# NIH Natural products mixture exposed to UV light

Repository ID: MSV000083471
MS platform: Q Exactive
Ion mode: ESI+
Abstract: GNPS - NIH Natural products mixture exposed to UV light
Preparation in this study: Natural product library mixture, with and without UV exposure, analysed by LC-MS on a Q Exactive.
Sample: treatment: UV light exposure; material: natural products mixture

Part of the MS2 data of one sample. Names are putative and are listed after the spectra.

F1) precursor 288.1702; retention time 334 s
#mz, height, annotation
146.060, 123, C9H8NO+ loss of C7H14N2O
148.076, 80, C9H10NO+ loss of C7H12N2O
158.060, 47, C10H8NO+ loss of C6H14N2O
160.076, 245, C10H10NO+ loss of C6H12N2O
172.076, 34, 
174.091, 75, C11H12NO+ loss of C5H10N2O
189.102, 272, C11H13N2O+ loss of C5H9NO
191.118, 119, C11H15N2O+ loss of C5H7NO
217.097, 980, C12H13N2O2+ loss of C4H9N
235.108, 285, 
288.171, 999, precursor
F2) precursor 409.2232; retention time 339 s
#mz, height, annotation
122.096, 519, C8H12N+
146.096, 46, C10H12N+
148.075, 197, C9H10NO+
158.097, 98, C11H12N+
160.075, 90, C10H10NO+
189.102, 124, C11H13N2O+
191.118, 741, C11H15N2O+
217.097, 563, C12H13N2O2+ loss of C11H16N2O
219.112, 102, C12H15N2O2+ loss of C11H14N2O
234.124, 999, C12H16N3O2+ loss of C11H13NO
235.107, 430, C12H15N2O3+ loss of C11H14N2
246.123, 712, C13H16N3O2+ loss of C10H13NO
288.134, 864, C15H18N3O3+ loss of C8H11N
409.223, 46, precursor
F3) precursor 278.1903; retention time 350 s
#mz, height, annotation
58.066, 46, C3H8N+ dimethyliminium
84.081, 102, C5H10N+ loss of C15H14
91.054, 415, C7H7+ benzyl/tropylium
105.070, 336, C8H9+ loss of C12H15N
117.070, 278, C9H9+ loss of C11H15N
129.070, 25, C10H9+ loss of C10H15N
155.085, 90, C12H11+ loss of C8H13N
178.077, 38, 
179.085, 45, C14H11+ loss of C6H13N
191.085, 162, C15H11+ loss of C5H13N
205.101, 72, C16H13+ loss of C4H11N
218.109, 80, C17H14+•
233.132, 444, C18H17+ loss of C2H7N
278.190, 999, precursor
F4) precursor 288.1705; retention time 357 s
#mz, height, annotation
55.055, 46, C4H7+
83.049, 55, C5H7O+
107.060, 65, C6H7N2+ loss of C10H15NO2
108.068, 68, 
119.060, 123, C7H7N2+ loss of C9H15NO2
135.055, 175, C7H7N2O+ loss of C9H15NO
147.055, 565, C8H7N2O+ loss of C8H15NO
163.123, 999, C10H15N2+ loss of C6H7NO2
175.086, 45, C10H11N2O+ loss of C6H11NO
179.045, 116, 
189.102, 217, C11H13N2O+ loss of C5H9NO
217.098, 317, C12H13N2O2+ loss of C4H9N
260.175, 126, C15H22N3O+ loss of CO
288.171, 274, precursor
F5) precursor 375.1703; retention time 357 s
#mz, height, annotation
107.060, 260, C6H7N2+
109.076, 304, C6H9N2+
110.060, 83, C6H8NO+
119.036, 33, 
121.076, 61, C7H9N2+
132.069, 66, 
149.071, 999, C8H9N2O+
150.079, 96, 
239.107, 68, C16H15O2+ loss of C7H8N2O
241.854, 33, 
267.103, 32, 
288.275, 30, 
357.160, 46, C23H21N2O2+ loss of H2O
375.171, 350, precursor
F6) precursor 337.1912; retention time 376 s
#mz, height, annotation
91.054, 277, C7H7+
119.085, 216, C9H11+
148.075, 181, C9H10NO+ loss of C12H15NO
191.118, 999, C11H15N2O+ loss of C10H10O
337.191, 759, precursor
F7) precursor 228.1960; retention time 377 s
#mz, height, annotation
55.055, 224, C4H7+ loss of C9H19NO2
67.054, 365, C5H7+ loss of C8H19NO2
69.070, 260, C5H9+ loss of C8H17NO2
81.070, 533, C6H9+ loss of C7H17NO2
83.086, 423, C6H11+ loss of C7H15NO2
93.070, 149, C7H9+ loss of C6H17NO2
95.085, 999, C7H11+ loss of C6H15NO2
97.101, 326, C7H13+ loss of C6H13NO2
109.101, 699, C8H13+ loss of C5H13NO2
119.085, 190, C9H11+ loss of C4H15NO2
133.101, 188, C10H13+ loss of C3H13NO2
175.148, 673, C13H19+ loss of 2 H2O + NH3
193.159, 196, C13H21O+ loss of H2O + NH3
210.185, 160, C13H24NO+ loss of H2O
F8) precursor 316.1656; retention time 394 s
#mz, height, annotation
57.070, 58, C4H9+
83.049, 105, C5H7O+
119.060, 121, C7H7N2+ loss of C10H15NO3
135.055, 135, C7H7N2O+ loss of C10H15NO2
147.055, 967, C8H7N2O+ loss of C9H15NO2
163.123, 865, C10H15N2+ loss of C7H7NO3
175.086, 46, C10H11N2O+ loss of C7H11NO2
179.045, 134, C8H7N2O3+ loss of C9H15N
189.102, 237, C11H13N2O+ loss of C6H9NO2
217.098, 696, C12H13N2O2+ loss of C5H9NO
259.097, 56, 
260.175, 247, C15H22N3O+ loss of C2O2
288.170, 999, C16H22N3O2+ loss of CO
F9) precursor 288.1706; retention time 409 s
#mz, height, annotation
57.070, 50, C4H9+
83.049, 85, C5H7O+
107.060, 64, C6H7N2+ loss of C10H15NO2
108.068, 60, 
119.060, 143, C7H7N2+ loss of C9H15NO2
133.039, 44, C7H5N2O+ loss of C9H17NO
135.055, 118, C7H7N2O+ loss of C9H15NO
147.055, 565, C8H7N2O+ loss of C8H15NO
163.123, 999, C10H15N2+ loss of C6H7NO2
179.045, 93, 
189.102, 203, C11H13N2O+ loss of C5H9NO
217.097, 262, C12H13N2O2+ loss of C4H9N
260.176, 108, C15H22N3O+ loss of CO
288.170, 234, precursor
F10) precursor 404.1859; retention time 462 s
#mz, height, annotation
56.050, 305, C3H6N+
58.066, 65, C3H8N+
67.055, 77, C5H7+
86.060, 88, C4H8NO+
94.078, 140, 
95.085, 374, C7H11+
112.112, 272, C7H14N+
138.128, 228, C9H16N+
167.130, 573, 
209.095, 76, C15H13O+ loss of C10H13NO3
237.091, 107, C16H13O2+ loss of C9H13NO2
239.070, 999, C15H11O3+ loss of C10H15NO
265.086, 698, C17H13O3+ loss of C8H13NO
310.108, 191, C18H16NO4+ loss of C7H10
F11) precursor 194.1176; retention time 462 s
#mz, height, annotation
58.066, 191, C3H8N+ loss of C8H8O2
107.049, 34, C7H7O+ loss of C4H9NO
135.044, 653, C8H7O2+ loss of C3H9N
194.117, 999, precursor
F12) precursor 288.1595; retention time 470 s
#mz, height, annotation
86.096, 999, C5H12N+
135.044, 791, C8H7O2+ methylenedioxybenzyl or methoxybenzoyl
138.091, 56, 
161.060, 36, C10H9O2+ loss of C7H13NO
166.122, 110, 
203.070, 164, C12H11O3+ loss of C5H11N
288.159, 938, precursor
F13) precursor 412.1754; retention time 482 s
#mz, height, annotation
143.085, 999, C11H11+
158.096, 171, C11H12N+
160.112, 111, C11H14N+
179.070, 270, C10H11O3+
187.099, 470, C12H13NO+•
202.122, 94, C13H16NO+
204.102, 121, C12H14NO2+
206.117, 82, C12H16NO2+
207.065, 122, C11H11O4+
218.117, 169, C13H16NO2+ loss of C10H10O4
236.091, 67, C12H14NO4+ loss of C11H12O2
366.169, 236, C22H24NO4+ loss of CH2O2
370.163, 166, 
412.175, 547, precursor
F14) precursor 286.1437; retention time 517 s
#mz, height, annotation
69.070, 37, C5H9+
84.081, 37, C5H10N+ tetrahydropyridinium (piperidine type)
86.096, 31, C5H12N+
112.076, 72, C6H10NO+ loss of C11H10O2
115.054, 50, C9H7+ loss of C8H13NO3
135.044, 207, C8H7O2+ loss of C9H13NO
143.049, 60, C10H7O+ loss of C7H13NO2
171.044, 59, C11H7O2+ loss of C6H13NO
173.059, 42, C11H9O2+ loss of C6H11NO
201.054, 999, C12H9O3+ loss of C5H11N
286.144, 564, precursor
F15) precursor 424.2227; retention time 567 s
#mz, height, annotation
56.050, 112, C3H6N+
160.112, 999, C11H14N+
166.086, 45, C9H12NO2+
188.107, 519, C12H14NO+
424.224, 53, precursor
F16) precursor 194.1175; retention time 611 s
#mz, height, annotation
58.066, 200, C3H8N+ loss of C8H8O2
107.049, 43, C7H7O+ loss of C4H9NO
135.044, 619, C8H7O2+ loss of C3H9N
194.117, 999, precursor
F17) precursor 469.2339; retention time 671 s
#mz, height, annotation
107.060, 395, C6H7N2+
135.055, 260, C7H7N2O+
191.070, 118, C11H11O3+
196.929, 72, 
246.124, 293, C15H18O3+•
264.757, 77, 
307.224, 83, 
325.118, 742, C18H17N2O4+ loss of C8H16O2
344.183, 101, 
381.181, 999, C22H25N2O4+ loss of C4H8O2
427.186, 301, C23H27N2O6+ loss of C3H6
447.740, 71, 
467.268, 82, 
469.230, 535, precursor
F18) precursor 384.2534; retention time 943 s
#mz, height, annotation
57.070, 69, C4H9+
74.096, 55, C4H12N+
81.070, 67, C6H9+
86.096, 93, C5H12N+
103.054, 46, 
117.070, 38, 
131.049, 212, C9H7O+
135.044, 999, C8H7O2+
145.065, 46, 
161.060, 162, C10H9O2+
175.075, 102, C11H11O2+
187.076, 38, C12H11O2+ loss of C12H23NO
283.170, 50, C19H23O2+ loss of C5H11NO
384.253, 316, precursor
F19) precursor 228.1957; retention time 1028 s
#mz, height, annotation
67.054, 363, C5H7+ loss of C8H19NO2
69.070, 151, C5H9+ loss of C8H17NO2
81.070, 450, C6H9+ loss of C7H17NO2
83.086, 415, C6H11+ loss of C7H15NO2
90.977, 357, 
91.980, 165, 
93.070, 161, C7H9+ loss of C6H17NO2
95.085, 999, C7H11+ loss of C6H15NO2
97.101, 283, C7H13+ loss of C6H13NO2
109.101, 660, C8H13+ loss of C5H13NO2
133.101, 232, C10H13+ loss of C3H13NO2
175.148, 609, C13H19+ loss of 2 H2O + NH3
193.159, 270, C13H21O+ loss of H2O + NH3
210.185, 186, C13H24NO+ loss of H2O

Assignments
F1 (288.1702): C16H22N3O2+; most likely C16H21N3O2 as [M+H]+. No structure assigned. Likely class: Lupin alkaloids.
Candidates for C16H21N3O2 [M+H]+, with the chance of each: 17% O=C(NC1CCC1)N1CC2CC(C1)c1cccc(=O)n1C2 (in silico) | 83% something else
F2 (409.2232): C23H29N4O3+; most likely C23H28N4O3 as [M+H]+. No structure assigned. Likely class: Lupin alkaloids.
Candidates for C23H28N4O3 [M+H]+, with the chance of each: 6% Cc1ccc(NC(=O)CCNC(=O)N2CC3CC(C2)c2cccc(=O)n2C3)c(C)c1 | 4% Cc1ccc(C)c(NC(=O)CCNC(=O)N2CC3CC(C2)c2cccc(=O)n2C3)c1 | 90% something else
F3 (278.1903): Putatively Amitriptyline (C20H23N, [M+H]+): CN(C)CCC=C1c2ccccc2CCc2ccccc21. Class: Benzenoids > Dibenzocycloheptenes.
F4 (288.1705): The ion is best explained as C16H22N3O2+.
F5 (375.1703): Level 4: C23H22N2O3 | [M+H]+.
F6 (337.1912): Ion formula C21H25N2O2+; adduct and structure open. Likely class: Lupin alkaloids. Confidence 1.00.
F7 (228.1960): Ion formula C13H26NO2+; adduct and structure open. Likely class: Fatty Acyls.
F8 (316.1656): Tentative composition C17H22N3O3+.
Candidates for C17H23N3O4 [M+H-H2O]+, with the chance of each: 26% CC(C)C(NC(=O)N1c2ccccc2NC(=O)C1C(C)C)C(=O)O | 74% something else
F9 (288.1706): Formula only (level 4): ion C16H22N3O2+; adduct uncertain.
F10 (404.1859): The ion is best explained as C25H26NO4+.
F11 (194.1176): Ion formula C11H16NO2+; adduct and structure open. May be an in-source fragment.
F12 (288.1595): Neutral formula C17H21NO3 ([M+H]+); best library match Piperanine, SMILES c1cc(CCC=CC(=O)N2CCCCC2)cc2c1OCO2. Belongs to Organoheterocyclic compounds > Benzodioxoles.
F13 (412.1754): C23H26NO6+; most likely C23H25NO6 as [M+H]+. No structure assigned. Likely class: Piperidines. Confidence 0.99.
Candidates for C23H25NO6 [M+H]+, with the chance of each: 20% COc1cc(C(C)=O)ccc1OCC(=O)N1CCC(C(=O)O)(c2ccccc2)CC1 (in silico) | 80% something else
F14 (286.1437): [M+H]+ of Piperine (C17H19NO3); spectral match. O=C(C=CC=Cc1ccc2c(c1)OCO2)N1CCCCC1. Class: Alkaloids and derivatives.
F15 (424.2227): C24H30N3O4+; most likely C24H29N3O4 as [M+H]+. No structure assigned. Likely class: Carboxylic acids and derivatives.
Candidates for C24H29N3O4 [M+H]+, with the chance of each: 19% CC(NC(=O)C1(c2ccccc2)CCNCC1)C(=O)NC(Cc1ccccc1)C(=O)O (in silico) | 81% something else
F16 (194.1175): Ion formula C11H16NO2+; adduct and structure open. May be an in-source fragment. Confidence 1.00.
F17 (469.2339): C26H33N2O6+; most likely C26H32N2O6 as [M+H]+. No structure assigned.
F18 (384.2534): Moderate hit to guineensine, CC(C)CNC(=O)C=CC=CCCCCCCC=Cc1ccc2c(c1)OCO2; C24H33NO3 as [M+H]+. The formula is firmer than the structure. Branching and double-bond position are not determined by this spectrum. (Organoheterocyclic compounds / Benzodioxoles)
F19 (228.1957): Ion formula C13H26NO2+; adduct and structure open. Confidence 1.00.
